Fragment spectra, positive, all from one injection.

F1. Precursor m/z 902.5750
Major [above 10% of base peak]:
625.5165 / 885.5475 [C47H82O13P+] / 902.5712 [C47H85NO13P+ precursor]
Minor [below 10%]:
339.2893
Result: [M+NH4]+ of PI 38:5, C47H81O13P (rule-based lipid annotation). Only the total of carbons and double bonds is known. Retention 5.2 min.

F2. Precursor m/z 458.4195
Major [above 10% of base peak]:
174.1480 [C9H20NO2+] / 325.3085 [C21H41O2+] / 458.4181 [C27H56NO4+ precursor]
Minor [below 10%]:
88.1133 / 98.0968 [C6H12N+] / 116.1062 [C6H14NO+] / 156.1372 [C9H18NO+] / 398.2448 / 398.2942 / 406.2395 / 440.4057 / 441.3190 / 441.3820
Result: Ion C27H56NO4+, likely [M+H]+ of C27H55NO4; structure open. Retention 5.2 min.
Possible structures for C27H55NO4 [M+H]+ (probability): CCCCCCCCCCCCCCCCCC(=O)OC(C)CN(CC(C)O)CC(C)O (in silico) (10%); something else (90%)

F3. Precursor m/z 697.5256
Major [above 10% of base peak]:
514.4581 / 638.4498 [C34H66NNaO6P+] / 697.5211 [C37H75N2NaO6P+ precursor]
Result: [M+Na]+ of SM 32:1;O2, C37H75N2O6P. Retention 5.2 min.

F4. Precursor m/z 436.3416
Major [above 10% of base peak]:
149.0231 [C8H5O3+] / 256.9636 / 279.1546 / 293.1774 / 316.0112 / 391.2839 [C24H39O4+] / 406.2377 / 419.2574 / 419.3169 [C26H43O4+] / 436.3404 [C26H46NO4+ precursor]
Minor [below 10%]:
57.0702 [C4H9+] / 71.0848 [C5H11+] / 71.0901 / 88.1082
Result: Ion formula C26H46NO4+; adduct and structure open. Another ion of the same compound would help confirm this. Retention 5.2 min.

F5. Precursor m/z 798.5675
Major [above 10% of base peak]:
184.0726 [C5H15NO4P+] / 391.2838 [C24H39O4+] / 780.5511 [C44H79NO8P+] / 798.5628 [C44H81NO9P+ precursor]
Minor [below 10%]:
149.0231 [C8H5O3+] / 167.0324 / 261.1475 / 279.1585 [C16H23O4+] / 496.3360 [C24H51NO7P+]
Result: Ion C44H81NO9P+, likely [M+H]+ of C44H80NO9P; structure open. Likely class: Glycerophospholipids. Retention 5.3 min.

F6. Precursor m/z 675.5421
Major [above 10% of base peak]:
184.0730 [C5H15NO4P+] / 675.5404 [C37H76N2O6P+ precursor]
Result: Ion C37H76N2O6P+, likely [M+H]+ of C37H75N2O6P; structure open. Retention 5.3 min.

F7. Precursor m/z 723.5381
Major [above 10% of base peak]:
540.4750 / 664.4677 [C36H68NNaO6P+] / 723.5395 [C39H77N2NaO6P+ precursor]
Result: Ion C39H77N2NaO6P+, likely [M+Na]+ of C39H77N2O6P; structure open. Retention 5.4 min.

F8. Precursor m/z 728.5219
Major [above 10% of base peak]:
184.0727 [C5H15NO4P+] / 389.3565 / 728.5192 [C40H75NO8P+ precursor]
Minor [below 10%]:
124.9981 / 362.3435 [C24H44NO+] / 388.3508
Result: phosphatidylcholine; PC 32:3; C40H74NO8P; [M+H]+. Retention 5.4 min.

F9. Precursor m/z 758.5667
Major [above 10% of base peak]:
184.0722 [C5H15NO4P+] / 698.5322 / 758.5671 [C42H81NO8P+ precursor]
Minor [below 10%]:
124.9999 / 392.2882 / 639.4470 / 740.5612 [C42H79NO7P+]
Result: Lipid: PC 34:2 (C42H80NO8P, [M+H]+). Sum composition; the individual chains are not resolved. Retention 5.4 min.

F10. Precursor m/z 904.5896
Major [above 10% of base peak]:
627.5337 [C41H71O4+] / 887.5634 [C47H84O13P+] / 904.5895 [C47H87NO13P+ precursor]
Minor [below 10%]:
341.3057 [C21H41O3+]
Result: Ion C47H87NO13P+, likely [M+NH4]+ of C47H83O13P; structure open. Retention 5.7 min.

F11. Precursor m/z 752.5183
Major [above 10% of base peak]:
569.4498 / 693.4432 [C37H67NaO8P+] / 752.5184 [C40H76NNaO8P+ precursor]
Minor [below 10%]:
146.9812 [C2H5NaO4P+] / 184.0732 / 547.4717 / 750.1213
Result: Ion C40H76NNaO8P+, likely [M+Na]+ of C40H76NO8P; structure open. Retention 5.8 min.

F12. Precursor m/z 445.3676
Major [above 10% of base peak]:
139.0744 [C8H11O2+] / 289.2875 [C21H37+] / 307.2995 [C21H39O+] / 445.3676 [C29H49O3+ precursor]
Minor [below 10%]:
81.0703 [C6H9+] / 149.1319 [C11H17+] / 163.1493 / 165.0544 [C9H9O3+] / 165.0917 [C10H13O2+] / 193.0862 [C11H13O3+] / 203.1065 [C13H15O2+] / 417.3718 [C28H49O2+] / 427.3553 [C29H47O2+] / 428.3707
Result: Ion formula C29H49O3+; adduct and structure open. Retention 5.9 min.

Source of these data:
Study design: Lipidomics of retinal exudates in Coats disease, comparing subretinal fluid and cyst/blood-derived material with plasma from patients and a control. Pooled plasma, lipid standards and experiment pools serve as quality and reference samples.
Run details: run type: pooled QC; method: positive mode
Study: Metabolomics Workbench ST000669 - GNPS - Characterization of Retinal Exudates in Coats Disease - lipid profile
Tags: Metabolomics Workbench, ST000669, MS analysis
